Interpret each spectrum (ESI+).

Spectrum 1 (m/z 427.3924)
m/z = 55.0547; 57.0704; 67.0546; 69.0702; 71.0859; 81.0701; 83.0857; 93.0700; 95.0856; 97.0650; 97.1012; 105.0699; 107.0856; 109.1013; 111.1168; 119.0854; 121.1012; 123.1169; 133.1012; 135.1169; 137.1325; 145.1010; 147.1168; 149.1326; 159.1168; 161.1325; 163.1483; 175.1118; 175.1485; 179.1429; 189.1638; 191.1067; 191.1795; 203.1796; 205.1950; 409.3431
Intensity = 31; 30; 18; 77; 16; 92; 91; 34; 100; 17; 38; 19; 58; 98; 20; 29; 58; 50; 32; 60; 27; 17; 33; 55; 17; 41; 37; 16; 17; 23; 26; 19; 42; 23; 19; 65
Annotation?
Best ion formula, uncertain: C30H51O+. This ion alone may not settle the call. It comes off at 8.5 min.
Fragment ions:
m/z 55.0547 C4H7+
m/z 57.0704 C4H9+
m/z 67.0546 C5H7+
m/z 69.0702 C5H9+
m/z 71.0859 C5H11+
m/z 81.0701 C6H9+
m/z 83.0857 C6H11+
m/z 93.0700 C7H9+
m/z 95.0856 C7H11+
m/z 97.0650 C6H9O+
m/z 97.1012 C7H13+
m/z 105.0699 C8H9+
m/z 107.0856 C8H11+
m/z 109.1013 C8H13+
m/z 111.1168 C8H15+
m/z 119.0854 C9H11+
m/z 137.1325 C10H17+
m/z 149.1326 C11H17+
m/z 163.1483 C12H19+
m/z 175.1118 C12H15O+
m/z 175.1485 C13H19+
m/z 179.1429 C12H19O+
m/z 189.1638 C14H21+
m/z 191.1795 C14H23+
m/z 203.1796 C15H23+
m/z 205.1950 C15H25+

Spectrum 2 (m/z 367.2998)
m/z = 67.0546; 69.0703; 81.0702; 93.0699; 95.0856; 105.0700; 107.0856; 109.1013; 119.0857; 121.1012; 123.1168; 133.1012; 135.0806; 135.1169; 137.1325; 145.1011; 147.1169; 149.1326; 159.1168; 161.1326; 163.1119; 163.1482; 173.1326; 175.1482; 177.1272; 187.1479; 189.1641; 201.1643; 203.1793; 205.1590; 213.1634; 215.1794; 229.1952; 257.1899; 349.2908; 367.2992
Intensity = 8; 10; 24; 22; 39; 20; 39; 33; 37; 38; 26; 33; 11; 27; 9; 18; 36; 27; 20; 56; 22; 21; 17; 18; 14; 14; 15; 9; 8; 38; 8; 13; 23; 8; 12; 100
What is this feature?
Level 3: related to the [M+H-2H2O]+ ion of Obeticholic acid, CCC1C(O)C2C3CCC(C(C)CCC(=O)O)C3(C)CCC2C2(C)CCC(O)CC12, with -H2O (-18.0106 Da). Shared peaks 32, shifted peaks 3. That gives C26H39O+. Treat the relationship as a lead only. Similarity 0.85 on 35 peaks. It comes off at 8.3 min.
Fragment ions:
m/z 67.0546 C5H7+
m/z 81.0702 C6H9+
m/z 93.0699 C7H9+
m/z 95.0856 C7H11+
m/z 105.0700 C8H9+
m/z 107.0856 C8H11+
m/z 109.1013 C8H13+
m/z 119.0857 C9H11+
m/z 135.0806 C9H11O+
m/z 137.1325 C10H17+
m/z 149.1326 C11H17+
m/z 163.1119 C11H15O+
m/z 163.1482 C12H19+
m/z 175.1482 C13H19+
m/z 177.1272 C12H17O+
m/z 187.1479 C14H19+
m/z 189.1641 C14H21+
m/z 201.1643 C15H21+
m/z 203.1793 C15H23+
m/z 229.1952 C17H25+
m/z 367.2992 C26H39O+ (precursor)

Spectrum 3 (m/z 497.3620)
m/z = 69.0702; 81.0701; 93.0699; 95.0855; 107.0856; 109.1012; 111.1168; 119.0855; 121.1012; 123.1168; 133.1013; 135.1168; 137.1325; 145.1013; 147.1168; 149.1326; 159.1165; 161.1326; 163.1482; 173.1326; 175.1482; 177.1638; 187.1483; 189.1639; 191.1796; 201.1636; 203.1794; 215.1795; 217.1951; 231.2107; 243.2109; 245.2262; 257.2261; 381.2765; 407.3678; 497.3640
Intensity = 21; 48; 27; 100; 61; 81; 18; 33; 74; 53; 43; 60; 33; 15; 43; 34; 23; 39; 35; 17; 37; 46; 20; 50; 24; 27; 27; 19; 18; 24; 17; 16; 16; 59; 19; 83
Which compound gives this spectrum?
Ion formula C32H49O4+; adduct and structure open. It comes off at 8.5 min.
Fragment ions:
m/z 69.0702 C5H9+
m/z 81.0701 C6H9+
m/z 93.0699 C7H9+
m/z 95.0855 C7H11+
m/z 107.0856 C8H11+
m/z 109.1012 C8H13+
m/z 111.1168 C8H15+
m/z 119.0855 C9H11+
m/z 137.1325 C10H17+
m/z 149.1326 C11H17+
m/z 163.1482 C12H19+
m/z 175.1482 C13H19+
m/z 177.1638 C13H21+
m/z 187.1483 C14H19+
m/z 189.1639 C14H21+
m/z 191.1796 C14H23+
m/z 201.1636 C15H21+
m/z 203.1794 C15H23+
m/z 215.1795 C16H23+
m/z 217.1951 C16H25+
m/z 231.2107 C17H27+
m/z 243.2109 C18H27+
m/z 245.2262 C18H29+
m/z 257.2261 C19H29+
m/z 407.3678 C30H47+ loss of C2H2O4
m/z 497.3640 C32H49O4+ (precursor)

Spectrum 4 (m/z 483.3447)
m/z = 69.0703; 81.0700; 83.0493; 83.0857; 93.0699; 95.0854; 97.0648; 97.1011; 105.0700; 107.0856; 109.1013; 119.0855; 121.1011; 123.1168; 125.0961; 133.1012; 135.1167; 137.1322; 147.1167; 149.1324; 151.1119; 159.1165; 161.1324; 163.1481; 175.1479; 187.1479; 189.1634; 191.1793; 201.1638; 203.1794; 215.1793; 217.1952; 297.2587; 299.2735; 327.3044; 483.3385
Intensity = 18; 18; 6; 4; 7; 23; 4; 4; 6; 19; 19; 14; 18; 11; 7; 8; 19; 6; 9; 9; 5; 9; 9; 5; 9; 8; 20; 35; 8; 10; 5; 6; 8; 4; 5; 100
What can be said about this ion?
Ion formula C29H48NaO4+; adduct and structure open. This ion alone may not settle the call. It comes off at 8.4 min.
Fragment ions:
m/z 69.0703 C5H9+
m/z 81.0700 C6H9+
m/z 83.0493 C5H7O+
m/z 83.0857 C6H11+
m/z 93.0699 C7H9+
m/z 95.0854 C7H11+
m/z 97.0648 C6H9O+
m/z 97.1011 C7H13+
m/z 105.0700 C8H9+
m/z 107.0856 C8H11+
m/z 109.1013 C8H13+
m/z 119.0855 C9H11+
m/z 125.0961 C8H13O+
m/z 137.1322 C10H17+
m/z 149.1324 C11H17+
m/z 151.1119 C10H15O+
m/z 163.1481 C12H19+
m/z 175.1479 C13H19+
m/z 187.1479 C14H19+
m/z 189.1634 C14H21+
m/z 191.1793 C14H23+
m/z 201.1638 C15H21+
m/z 203.1794 C15H23+
m/z 215.1793 C16H23+
m/z 217.1952 C16H25+
m/z 297.2587 C22H33+
m/z 299.2735 C22H35+
m/z 327.3044 C24H39+

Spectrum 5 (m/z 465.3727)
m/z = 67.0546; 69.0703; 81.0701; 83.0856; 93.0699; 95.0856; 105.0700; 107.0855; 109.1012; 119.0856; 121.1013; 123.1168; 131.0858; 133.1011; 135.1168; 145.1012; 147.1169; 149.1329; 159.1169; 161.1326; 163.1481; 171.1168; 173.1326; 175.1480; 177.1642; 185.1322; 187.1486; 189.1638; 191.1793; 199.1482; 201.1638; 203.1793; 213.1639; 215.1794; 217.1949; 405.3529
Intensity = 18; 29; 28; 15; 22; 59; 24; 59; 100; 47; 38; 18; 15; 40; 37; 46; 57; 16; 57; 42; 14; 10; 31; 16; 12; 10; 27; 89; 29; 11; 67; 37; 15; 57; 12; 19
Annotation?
Ion formula C32H49O2+; adduct and structure open. Likely class: Prenol lipids. It comes off at 8.3 min.
Fragment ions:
m/z 67.0546 C5H7+
m/z 69.0703 C5H9+
m/z 81.0701 C6H9+
m/z 83.0856 C6H11+
m/z 93.0699 C7H9+
m/z 95.0856 C7H11+
m/z 105.0700 C8H9+
m/z 107.0855 C8H11+
m/z 109.1012 C8H13+
m/z 119.0856 C9H11+
m/z 131.0858 C10H11+
m/z 149.1329 C11H17+
m/z 163.1481 C12H19+
m/z 171.1168 C13H15+
m/z 175.1480 C13H19+
m/z 177.1642 C13H21+
m/z 185.1322 C14H17+
m/z 187.1486 C14H19+
m/z 189.1638 C14H21+
m/z 191.1793 C14H23+
m/z 199.1482 C15H19+
m/z 201.1638 C15H21+
m/z 203.1793 C15H23+
m/z 213.1639 C16H21+
m/z 215.1794 C16H23+
m/z 217.1949 C16H25+
m/z 405.3529 C30H45+ loss of C2H4O2

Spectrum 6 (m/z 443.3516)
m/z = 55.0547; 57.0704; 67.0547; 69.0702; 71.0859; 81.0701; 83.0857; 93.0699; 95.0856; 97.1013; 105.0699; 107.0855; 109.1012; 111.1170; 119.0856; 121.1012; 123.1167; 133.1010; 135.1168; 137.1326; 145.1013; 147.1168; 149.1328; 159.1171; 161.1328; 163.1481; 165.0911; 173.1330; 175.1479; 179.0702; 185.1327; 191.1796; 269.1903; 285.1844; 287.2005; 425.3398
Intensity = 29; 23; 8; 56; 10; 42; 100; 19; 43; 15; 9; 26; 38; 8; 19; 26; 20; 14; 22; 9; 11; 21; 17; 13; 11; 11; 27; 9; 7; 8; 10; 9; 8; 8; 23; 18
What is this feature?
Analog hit: 24(S)-hydroxycholesterol | CC(C)C(O)CCC(C)C1CCC2C3CC=C4CC(O)CCC4(C)C3CCC12C | [M+H-H2O]+ | delta +58.0055 | +C2H2O2. 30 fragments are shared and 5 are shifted. Ion formula C29H47O3+. The scaffold is a hypothesis. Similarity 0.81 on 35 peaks. It comes off at 8.6 min.
Fragment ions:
m/z 55.0547 C4H7+
m/z 57.0704 C4H9+
m/z 67.0547 C5H7+
m/z 69.0702 C5H9+
m/z 81.0701 C6H9+
m/z 83.0857 C6H11+
m/z 93.0699 C7H9+
m/z 95.0856 C7H11+
m/z 97.1013 C7H13+
m/z 105.0699 C8H9+
m/z 107.0855 C8H11+
m/z 109.1012 C8H13+
m/z 111.1170 C8H15+
m/z 119.0856 C9H11+
m/z 137.1326 C10H17+
m/z 149.1328 C11H17+
m/z 163.1481 C12H19+
m/z 165.0911 C10H13O2+
m/z 175.1479 C13H19+
m/z 191.1796 C14H23+
m/z 287.2005 C19H27O2+

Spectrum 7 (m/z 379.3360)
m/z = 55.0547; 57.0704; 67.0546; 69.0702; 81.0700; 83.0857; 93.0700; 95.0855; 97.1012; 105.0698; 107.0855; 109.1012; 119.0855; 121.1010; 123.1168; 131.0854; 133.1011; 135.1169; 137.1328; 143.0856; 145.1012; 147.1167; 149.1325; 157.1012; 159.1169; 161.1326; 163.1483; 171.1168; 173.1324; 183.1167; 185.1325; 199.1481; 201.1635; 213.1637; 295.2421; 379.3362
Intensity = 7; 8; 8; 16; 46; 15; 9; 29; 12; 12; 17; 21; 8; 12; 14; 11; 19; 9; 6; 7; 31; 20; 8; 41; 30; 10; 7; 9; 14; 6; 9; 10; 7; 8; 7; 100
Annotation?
Ion formula C28H43+; adduct and structure open. Likely class: Steroids and steroid derivatives. It comes off at 8.4 min.
Fragment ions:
m/z 55.0547 C4H7+
m/z 57.0704 C4H9+
m/z 67.0546 C5H7+
m/z 69.0702 C5H9+
m/z 81.0700 C6H9+
m/z 83.0857 C6H11+
m/z 93.0700 C7H9+
m/z 95.0855 C7H11+
m/z 97.1012 C7H13+
m/z 105.0698 C8H9+
m/z 107.0855 C8H11+
m/z 109.1012 C8H13+
m/z 119.0855 C9H11+
m/z 131.0854 C10H11+
m/z 137.1328 C10H17+
m/z 143.0856 C11H11+
m/z 149.1325 C11H17+
m/z 157.1012 C12H13+
m/z 163.1483 C12H19+
m/z 171.1168 C13H15+
m/z 183.1167 C14H15+
m/z 185.1325 C14H17+
m/z 199.1481 C15H19+
m/z 201.1635 C15H21+
m/z 213.1637 C16H21+
m/z 295.2421 C22H31+ loss of C6H12
m/z 379.3362 C28H43+ (precursor)

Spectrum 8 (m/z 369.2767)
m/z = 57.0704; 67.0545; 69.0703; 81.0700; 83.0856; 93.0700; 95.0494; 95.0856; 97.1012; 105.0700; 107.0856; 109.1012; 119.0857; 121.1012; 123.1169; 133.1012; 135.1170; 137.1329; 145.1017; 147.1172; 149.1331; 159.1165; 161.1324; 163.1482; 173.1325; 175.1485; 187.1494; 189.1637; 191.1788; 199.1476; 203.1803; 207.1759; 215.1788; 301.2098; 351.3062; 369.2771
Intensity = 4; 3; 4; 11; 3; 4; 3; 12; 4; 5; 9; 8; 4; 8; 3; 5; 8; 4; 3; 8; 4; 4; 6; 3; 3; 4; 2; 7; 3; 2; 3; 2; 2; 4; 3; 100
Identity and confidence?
Ion formula C23H38NaO2+; adduct and structure open. This ion alone may not settle the call. It comes off at 8.2 min.
Fragment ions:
m/z 57.0704 C4H9+
m/z 67.0545 C5H7+
m/z 69.0703 C5H9+
m/z 81.0700 C6H9+
m/z 83.0856 C6H11+
m/z 93.0700 C7H9+
m/z 95.0494 C6H7O+
m/z 95.0856 C7H11+
m/z 97.1012 C7H13+
m/z 105.0700 C8H9+
m/z 107.0856 C8H11+
m/z 109.1012 C8H13+
m/z 119.0857 C9H11+
m/z 137.1329 C10H17+
m/z 149.1331 C11H17+
m/z 163.1482 C12H19+
m/z 175.1485 C13H19+
m/z 189.1637 C14H21+
m/z 191.1788 C14H23+
m/z 199.1476 C15H19+
m/z 203.1803 C15H23+
m/z 215.1788 C16H23+
m/z 369.2771 C23H38NaO2+ (precursor)

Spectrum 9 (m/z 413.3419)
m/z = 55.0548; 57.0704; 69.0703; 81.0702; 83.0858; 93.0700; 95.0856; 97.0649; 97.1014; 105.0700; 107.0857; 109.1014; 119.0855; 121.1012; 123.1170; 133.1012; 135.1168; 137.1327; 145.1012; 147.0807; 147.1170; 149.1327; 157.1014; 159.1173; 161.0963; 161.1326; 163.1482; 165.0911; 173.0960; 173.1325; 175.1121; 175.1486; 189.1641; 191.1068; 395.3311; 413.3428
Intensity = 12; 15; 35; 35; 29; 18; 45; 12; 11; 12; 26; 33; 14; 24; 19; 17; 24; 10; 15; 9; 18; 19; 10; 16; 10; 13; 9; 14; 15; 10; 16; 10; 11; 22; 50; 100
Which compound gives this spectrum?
Level 3: related to the [M+H]+ ion of Ergosterol peroxide, CC(C)C(C)C=CC(C)C1CCC2C1(C)CCC1C23C=CC2(CC(O)CCC12C)OO3, with -O (-15.9949 Da). (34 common, 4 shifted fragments) Formula C28H44O2, [M+H]+. Most simply one oxygen fewer (a deoxy form), position undetermined. The scaffold is a hypothesis. It comes off at 8.1 min.
Fragment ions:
m/z 55.0548 C4H7+
m/z 57.0704 C4H9+
m/z 69.0703 C5H9+
m/z 81.0702 C6H9+
m/z 83.0858 C6H11+
m/z 93.0700 C7H9+
m/z 95.0856 C7H11+
m/z 97.1014 C7H13+
m/z 105.0700 C8H9+
m/z 107.0857 C8H11+
m/z 109.1014 C8H13+
m/z 119.0855 C9H11+
m/z 137.1327 C10H17+
m/z 149.1327 C11H17+
m/z 157.1014 C12H13+
m/z 161.0963 C11H13O+
m/z 163.1482 C12H19+
m/z 173.0960 C12H13O+
m/z 175.1121 C12H15O+
m/z 175.1486 C13H19+
m/z 191.1068 C12H15O2+
m/z 395.3311 C28H43O+ loss of H2O
m/z 413.3428 C28H45O2+ (precursor)

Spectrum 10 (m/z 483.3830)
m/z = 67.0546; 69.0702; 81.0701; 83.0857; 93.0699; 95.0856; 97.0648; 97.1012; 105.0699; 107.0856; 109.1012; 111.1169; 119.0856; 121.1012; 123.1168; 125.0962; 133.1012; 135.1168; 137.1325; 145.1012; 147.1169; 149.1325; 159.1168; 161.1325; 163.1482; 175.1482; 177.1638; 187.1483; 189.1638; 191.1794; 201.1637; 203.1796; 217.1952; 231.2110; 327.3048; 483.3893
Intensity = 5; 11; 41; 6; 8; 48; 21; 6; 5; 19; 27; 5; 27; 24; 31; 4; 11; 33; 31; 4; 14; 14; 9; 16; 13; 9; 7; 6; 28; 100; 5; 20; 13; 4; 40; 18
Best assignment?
C32H51O3+; most likely C32H50O3 as [M+H]+. No structure assigned. Likely class: Prenol lipids. It comes off at 8.3 min.
Fragment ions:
m/z 67.0546 C5H7+
m/z 69.0702 C5H9+
m/z 81.0701 C6H9+
m/z 83.0857 C6H11+
m/z 93.0699 C7H9+
m/z 95.0856 C7H11+
m/z 97.0648 C6H9O+
m/z 97.1012 C7H13+
m/z 105.0699 C8H9+
m/z 107.0856 C8H11+
m/z 109.1012 C8H13+
m/z 111.1169 C8H15+
m/z 119.0856 C9H11+
m/z 137.1325 C10H17+
m/z 149.1325 C11H17+
m/z 163.1482 C12H19+
m/z 175.1482 C13H19+
m/z 177.1638 C13H21+
m/z 187.1483 C14H19+
m/z 189.1638 C14H21+
m/z 191.1794 C14H23+
m/z 201.1637 C15H21+
m/z 203.1796 C15H23+
m/z 217.1952 C16H25+
m/z 231.2110 C17H27+
m/z 327.3048 C24H39+

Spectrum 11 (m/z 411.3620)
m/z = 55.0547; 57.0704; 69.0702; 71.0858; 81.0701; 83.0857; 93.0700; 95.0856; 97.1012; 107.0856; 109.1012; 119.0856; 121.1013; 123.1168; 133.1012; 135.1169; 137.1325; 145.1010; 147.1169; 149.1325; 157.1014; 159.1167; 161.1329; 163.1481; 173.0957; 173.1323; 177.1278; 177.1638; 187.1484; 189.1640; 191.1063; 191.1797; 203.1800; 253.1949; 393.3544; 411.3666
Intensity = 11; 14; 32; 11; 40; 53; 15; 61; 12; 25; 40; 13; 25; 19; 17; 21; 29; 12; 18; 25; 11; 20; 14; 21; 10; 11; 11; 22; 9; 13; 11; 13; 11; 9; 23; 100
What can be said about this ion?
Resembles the [M+H-H2O]+ spectrum of Dipterocarpol (CC(C)=CCCC(C)(O)C1CCC2(C)C1CCC1C3(C)CCC(=O)C(C)(C)C3CCC12C, m/z 425.3778); the precursor differs by -CH2. 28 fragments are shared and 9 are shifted. That gives C29H47O+. The scaffold is a hypothesis. It comes off at 8.5 min.
Fragment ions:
m/z 55.0547 C4H7+
m/z 57.0704 C4H9+
m/z 69.0702 C5H9+
m/z 81.0701 C6H9+
m/z 83.0857 C6H11+
m/z 93.0700 C7H9+
m/z 95.0856 C7H11+
m/z 97.1012 C7H13+
m/z 107.0856 C8H11+
m/z 109.1012 C8H13+
m/z 119.0856 C9H11+
m/z 137.1325 C10H17+
m/z 149.1325 C11H17+
m/z 157.1014 C12H13+
m/z 163.1481 C12H19+
m/z 177.1638 C13H21+
m/z 187.1484 C14H19+
m/z 189.1640 C14H21+
m/z 191.1797 C14H23+
m/z 203.1800 C15H23+
m/z 411.3666 C29H47O+ (precursor)

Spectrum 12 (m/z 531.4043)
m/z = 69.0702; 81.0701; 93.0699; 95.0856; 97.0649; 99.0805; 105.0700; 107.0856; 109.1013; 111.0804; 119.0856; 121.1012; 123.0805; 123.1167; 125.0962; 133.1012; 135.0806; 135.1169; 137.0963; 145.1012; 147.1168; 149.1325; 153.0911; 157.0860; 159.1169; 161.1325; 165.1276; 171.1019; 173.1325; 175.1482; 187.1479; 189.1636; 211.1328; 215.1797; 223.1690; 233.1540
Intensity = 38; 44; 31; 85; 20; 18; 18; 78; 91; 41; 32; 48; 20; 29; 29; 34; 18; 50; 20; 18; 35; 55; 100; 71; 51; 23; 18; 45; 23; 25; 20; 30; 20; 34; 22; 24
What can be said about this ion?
Ion formula C33H55O5+; adduct and structure open. It comes off at 8.7 min.
Fragment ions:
m/z 69.0702 C5H9+
m/z 81.0701 C6H9+
m/z 93.0699 C7H9+
m/z 95.0856 C7H11+
m/z 97.0649 C6H9O+
m/z 99.0805 C6H11O+
m/z 105.0700 C8H9+
m/z 107.0856 C8H11+
m/z 109.1013 C8H13+
m/z 111.0804 C7H11O+
m/z 119.0856 C9H11+
m/z 123.0805 C8H11O+
m/z 125.0962 C8H13O+
m/z 135.0806 C9H11O+
m/z 137.0963 C9H13O+
m/z 149.1325 C11H17+
m/z 153.0911 C9H13O2+
m/z 157.0860 C8H13O3+
m/z 165.1276 C11H17O+
m/z 171.1019 C9H15O3+
m/z 175.1482 C13H19+
m/z 187.1479 C14H19+
m/z 189.1636 C14H21+
m/z 211.1328 C12H19O3+
m/z 215.1797 C16H23+
m/z 223.1690 C14H23O2+
m/z 233.1540 C15H21O2+

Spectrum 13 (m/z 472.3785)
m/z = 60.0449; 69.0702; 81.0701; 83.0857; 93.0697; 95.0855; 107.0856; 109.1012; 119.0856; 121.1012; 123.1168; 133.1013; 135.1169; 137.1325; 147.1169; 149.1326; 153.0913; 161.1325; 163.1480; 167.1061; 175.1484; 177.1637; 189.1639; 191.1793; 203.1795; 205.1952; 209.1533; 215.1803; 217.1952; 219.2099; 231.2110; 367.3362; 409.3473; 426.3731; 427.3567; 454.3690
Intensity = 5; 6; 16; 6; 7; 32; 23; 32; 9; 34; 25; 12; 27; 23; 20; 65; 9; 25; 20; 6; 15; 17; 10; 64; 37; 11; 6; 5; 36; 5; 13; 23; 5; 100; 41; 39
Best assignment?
Ion formula C30H50NO3+; adduct and structure open. It comes off at 8.1 min.
Fragment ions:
m/z 60.0449 C2H6NO+
m/z 69.0702 C5H9+
m/z 81.0701 C6H9+
m/z 83.0857 C6H11+
m/z 93.0697 C7H9+
m/z 95.0855 C7H11+
m/z 107.0856 C8H11+
m/z 109.1012 C8H13+
m/z 119.0856 C9H11+
m/z 137.1325 C10H17+
m/z 149.1326 C11H17+
m/z 153.0913 C9H13O2+
m/z 163.1480 C12H19+
m/z 167.1061 C10H15O2+
m/z 175.1484 C13H19+
m/z 177.1637 C13H21+
m/z 189.1639 C14H21+
m/z 191.1793 C14H23+
m/z 203.1795 C15H23+
m/z 205.1952 C15H25+
m/z 209.1533 C13H21O2+
m/z 215.1803 C16H23+
m/z 217.1952 C16H25+
m/z 219.2099 C16H27+
m/z 231.2110 C17H27+
m/z 367.3362 C27H43+
m/z 409.3473 C29H45O+ loss of CH5NO2
m/z 426.3731 C29H48NO+ loss of CH2O2
m/z 427.3567 C29H47O2+ loss of CH3NO
m/z 454.3690 C30H48NO2+ loss of H2O

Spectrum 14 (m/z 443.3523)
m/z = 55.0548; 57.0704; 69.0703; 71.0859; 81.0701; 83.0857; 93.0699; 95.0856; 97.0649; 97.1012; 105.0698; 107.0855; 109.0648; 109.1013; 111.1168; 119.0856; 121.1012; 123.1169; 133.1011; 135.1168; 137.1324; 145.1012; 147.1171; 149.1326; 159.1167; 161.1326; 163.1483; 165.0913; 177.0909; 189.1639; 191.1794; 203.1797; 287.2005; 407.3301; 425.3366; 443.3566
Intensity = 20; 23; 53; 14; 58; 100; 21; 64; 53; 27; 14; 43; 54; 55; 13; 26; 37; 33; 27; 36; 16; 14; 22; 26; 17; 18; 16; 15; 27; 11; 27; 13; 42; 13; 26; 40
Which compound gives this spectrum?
Level 3: related to the [M+H-H2O]+ ion of 24(S)-hydroxycholesterol, CC(C)C(O)CCC(C)C1CCC2C3CC=C4CC(O)CCC4(C)C3CCC12C, with +C2H2O2 (+58.0055 Da). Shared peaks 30, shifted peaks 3. Ion formula C29H47O3+. The link is tentative. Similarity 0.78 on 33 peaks. It comes off at 8.1 min.
Fragment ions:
m/z 55.0548 C4H7+
m/z 57.0704 C4H9+
m/z 69.0703 C5H9+
m/z 81.0701 C6H9+
m/z 83.0857 C6H11+
m/z 93.0699 C7H9+
m/z 95.0856 C7H11+
m/z 97.1012 C7H13+
m/z 105.0698 C8H9+
m/z 107.0855 C8H11+
m/z 109.1013 C8H13+
m/z 111.1168 C8H15+
m/z 119.0856 C9H11+
m/z 137.1324 C10H17+
m/z 149.1326 C11H17+
m/z 163.1483 C12H19+
m/z 165.0913 C10H13O2+
m/z 177.0909 C11H13O2+
m/z 189.1639 C14H21+
m/z 191.1794 C14H23+
m/z 203.1797 C15H23+
m/z 287.2005 C19H27O2+
m/z 443.3566 C29H47O3+ (precursor)

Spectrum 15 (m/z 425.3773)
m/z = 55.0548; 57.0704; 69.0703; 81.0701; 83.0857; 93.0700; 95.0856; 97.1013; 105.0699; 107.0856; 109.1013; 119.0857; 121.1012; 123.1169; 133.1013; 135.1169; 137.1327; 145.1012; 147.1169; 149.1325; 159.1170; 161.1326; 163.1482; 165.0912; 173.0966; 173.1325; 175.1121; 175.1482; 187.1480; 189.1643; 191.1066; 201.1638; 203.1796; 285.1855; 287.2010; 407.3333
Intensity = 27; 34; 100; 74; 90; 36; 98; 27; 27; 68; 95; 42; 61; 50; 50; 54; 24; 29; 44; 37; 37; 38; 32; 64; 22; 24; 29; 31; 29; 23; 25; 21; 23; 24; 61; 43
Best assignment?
Ion formula C30H49O+; adduct and structure open. It comes off at 8.0 min.
Fragment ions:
m/z 55.0548 C4H7+
m/z 57.0704 C4H9+
m/z 69.0703 C5H9+
m/z 81.0701 C6H9+
m/z 83.0857 C6H11+
m/z 93.0700 C7H9+
m/z 95.0856 C7H11+
m/z 97.1013 C7H13+
m/z 105.0699 C8H9+
m/z 107.0856 C8H11+
m/z 109.1013 C8H13+
m/z 119.0857 C9H11+
m/z 137.1327 C10H17+
m/z 149.1325 C11H17+
m/z 163.1482 C12H19+
m/z 173.0966 C12H13O+
m/z 175.1121 C12H15O+
m/z 175.1482 C13H19+
m/z 187.1480 C14H19+
m/z 189.1643 C14H21+
m/z 201.1638 C15H21+
m/z 203.1796 C15H23+

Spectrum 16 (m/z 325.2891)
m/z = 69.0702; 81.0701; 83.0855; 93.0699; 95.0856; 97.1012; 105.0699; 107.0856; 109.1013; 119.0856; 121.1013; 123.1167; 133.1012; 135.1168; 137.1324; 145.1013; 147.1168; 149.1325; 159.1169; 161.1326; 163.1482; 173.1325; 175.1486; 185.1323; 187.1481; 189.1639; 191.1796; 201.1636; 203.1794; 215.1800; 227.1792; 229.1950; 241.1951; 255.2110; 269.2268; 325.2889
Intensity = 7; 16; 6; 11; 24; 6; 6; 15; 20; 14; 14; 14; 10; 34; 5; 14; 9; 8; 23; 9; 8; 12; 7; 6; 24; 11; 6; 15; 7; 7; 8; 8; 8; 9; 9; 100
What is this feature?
Ion formula C24H37+; adduct and structure open. It comes off at 8.2 min.
Fragment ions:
m/z 69.0702 C5H9+
m/z 81.0701 C6H9+
m/z 83.0855 C6H11+
m/z 93.0699 C7H9+
m/z 95.0856 C7H11+
m/z 97.1012 C7H13+
m/z 105.0699 C8H9+
m/z 107.0856 C8H11+
m/z 109.1013 C8H13+
m/z 119.0856 C9H11+
m/z 137.1324 C10H17+
m/z 149.1325 C11H17+
m/z 163.1482 C12H19+
m/z 175.1486 C13H19+
m/z 185.1323 C14H17+
m/z 187.1481 C14H19+
m/z 189.1639 C14H21+
m/z 191.1796 C14H23+
m/z 201.1636 C15H21+
m/z 203.1794 C15H23+
m/z 215.1800 C16H23+
m/z 227.1792 C17H23+ loss of C7H14
m/z 229.1950 C17H25+ loss of C7H12
m/z 241.1951 C18H25+ loss of C6H12
m/z 255.2110 C19H27+ loss of C5H10
m/z 269.2268 C20H29+ loss of C4H8
m/z 325.2889 C24H37+ (precursor)

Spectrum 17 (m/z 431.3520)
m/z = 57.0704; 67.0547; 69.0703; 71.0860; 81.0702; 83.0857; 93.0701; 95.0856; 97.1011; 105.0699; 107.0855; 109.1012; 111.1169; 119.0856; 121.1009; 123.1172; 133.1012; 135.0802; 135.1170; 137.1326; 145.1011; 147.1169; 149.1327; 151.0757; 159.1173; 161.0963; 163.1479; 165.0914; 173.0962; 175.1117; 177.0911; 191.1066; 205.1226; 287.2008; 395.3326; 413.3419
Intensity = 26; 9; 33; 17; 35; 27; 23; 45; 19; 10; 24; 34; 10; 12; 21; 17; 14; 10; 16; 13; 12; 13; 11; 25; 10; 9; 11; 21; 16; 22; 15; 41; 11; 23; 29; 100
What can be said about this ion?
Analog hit: cholestan-6-oxo-3,5-diol (LMST01010126) | CC(C)CCCC(C)C1CCC2C3CC(=O)C4(O)CC(O)CCC4(C)C3CCC12C | [M+H-H2O]+ | delta +30.0106 | +CH2O. 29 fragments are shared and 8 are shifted. That gives C28H47O3+. Treat the relationship as a lead only. It comes off at 7.9 min.
Fragment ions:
m/z 57.0704 C4H9+
m/z 67.0547 C5H7+
m/z 69.0703 C5H9+
m/z 71.0860 C5H11+
m/z 81.0702 C6H9+
m/z 83.0857 C6H11+
m/z 93.0701 C7H9+
m/z 95.0856 C7H11+
m/z 97.1011 C7H13+
m/z 105.0699 C8H9+
m/z 107.0855 C8H11+
m/z 109.1012 C8H13+
m/z 111.1169 C8H15+
m/z 119.0856 C9H11+
m/z 135.0802 C9H11O+
m/z 149.1327 C11H17+
m/z 151.0757 C9H11O2+
m/z 161.0963 C11H13O+
m/z 163.1479 C12H19+
m/z 165.0914 C10H13O2+
m/z 173.0962 C12H13O+
m/z 175.1117 C12H15O+
m/z 205.1226 C13H17O2+
m/z 287.2008 C19H27O2+
m/z 413.3419 C28H45O2+ loss of H2O

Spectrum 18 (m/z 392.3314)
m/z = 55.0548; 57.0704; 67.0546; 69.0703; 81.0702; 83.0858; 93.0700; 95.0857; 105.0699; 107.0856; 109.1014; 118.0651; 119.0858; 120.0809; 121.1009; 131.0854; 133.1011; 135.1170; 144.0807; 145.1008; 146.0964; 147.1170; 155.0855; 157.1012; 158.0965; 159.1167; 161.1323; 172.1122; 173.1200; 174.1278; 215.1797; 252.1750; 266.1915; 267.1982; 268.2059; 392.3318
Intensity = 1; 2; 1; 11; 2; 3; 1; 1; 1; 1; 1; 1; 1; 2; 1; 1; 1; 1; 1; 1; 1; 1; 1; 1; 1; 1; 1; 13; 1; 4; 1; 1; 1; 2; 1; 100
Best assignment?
Best ion formula, uncertain: C28H42N+. This ion alone may not settle the call. It comes off at 8.0 min.
Fragment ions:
m/z 55.0548 C4H7+
m/z 57.0704 C4H9+
m/z 67.0546 C5H7+
m/z 69.0703 C5H9+
m/z 81.0702 C6H9+
m/z 83.0858 C6H11+
m/z 93.0700 C7H9+
m/z 95.0857 C7H11+
m/z 105.0699 C8H9+
m/z 107.0856 C8H11+
m/z 109.1014 C8H13+
m/z 118.0651 C8H8N+
m/z 119.0858 C9H11+
m/z 120.0809 C8H10N+
m/z 131.0854 C10H11+
m/z 144.0807 C10H10N+
m/z 146.0964 C10H12N+
m/z 155.0855 C12H11+
m/z 157.1012 C12H13+
m/z 158.0965 C11H12N+
m/z 172.1122 C12H14N+
m/z 174.1278 C12H16N+
m/z 215.1797 C16H23+
m/z 252.1750 C18H22N+
m/z 267.1982 C19H25N+•
m/z 268.2059 C19H26N+
m/z 392.3318 C28H42N+ (precursor)

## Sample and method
Source given for the study: environmental samples
Mass spectrometer: Q Exactive
Method: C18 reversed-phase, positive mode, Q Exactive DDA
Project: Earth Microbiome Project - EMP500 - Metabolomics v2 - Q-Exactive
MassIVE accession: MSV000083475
